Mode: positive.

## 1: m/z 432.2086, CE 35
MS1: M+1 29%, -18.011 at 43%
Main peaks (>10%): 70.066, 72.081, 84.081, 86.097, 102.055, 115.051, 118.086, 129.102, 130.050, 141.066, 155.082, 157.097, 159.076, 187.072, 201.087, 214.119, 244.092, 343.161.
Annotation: Main product ions: 201.087 C8H13N2O4+, 157.097 C7H13N2O2+, 129.102 C6H13N2O+, 72.081 C4H10N+. Ion C17H30N5O8+, likely [M+H]+ of C17H29N5O8; structure open. Eluted at 6.7 min.
Ranked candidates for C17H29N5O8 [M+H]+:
- 0.12 CC(NC(=O)C(CCC(=O)O)NC(=O)CNC(=O)CNC(=O)C(N)C(C)C)C(=O)O (in silico)
- 0.88 something else

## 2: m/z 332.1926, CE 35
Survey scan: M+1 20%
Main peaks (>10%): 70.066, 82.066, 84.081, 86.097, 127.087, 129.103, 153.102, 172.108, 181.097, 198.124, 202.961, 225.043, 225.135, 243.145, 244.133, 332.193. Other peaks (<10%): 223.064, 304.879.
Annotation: Main product ions: 172.108 C7H14N3O2+, 127.087 C6H11N2O+. C13H25N5O5, [M+H]+: Aladapcin or an isomer (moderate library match). CC(NC(=O)C(C)NC(=O)C(N)CCCC(N)C(N)=O)C(=O)O. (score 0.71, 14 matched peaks). Eluted at 6.7 min.

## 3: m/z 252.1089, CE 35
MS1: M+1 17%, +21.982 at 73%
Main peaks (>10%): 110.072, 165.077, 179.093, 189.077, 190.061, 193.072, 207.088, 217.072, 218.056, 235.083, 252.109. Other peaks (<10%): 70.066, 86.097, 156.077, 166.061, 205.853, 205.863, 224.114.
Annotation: Peaks explained: 235.083 C10H11N4O3+, 207.088 C9H11N4O2+, 190.061 C9H8N3O2+, 110.072 C5H8N3+. Ion C10H14N5O3+, likely [M+H]+ of C10H13N5O3; structure open. Eluted at 6.7 min.
Ranked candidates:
- 0.20 NC(=O)CC1NC(=O)C(Cc2cnc[nH]2)NC1=O as [M+H]+ (in silico)
- 0.04 Asparaginyl-Histidine, NC(=O)CC(N)C(=O)NC(Cc1c[nH]cn1)C(=O)O as [M+H-H2O]+
- 0.76 something else

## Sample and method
Organism or sample type: Bacteroides fragilis
Acquired on: Thermo Q-Exactive HF
Strain: ATCC 25285
Material: microbial cells
Time: 24 h
Method: HILIC-HRMS
Treatment: 13C-labelled inulin tracer
This injection: sample source: Bacteroides fragilis cells
Project: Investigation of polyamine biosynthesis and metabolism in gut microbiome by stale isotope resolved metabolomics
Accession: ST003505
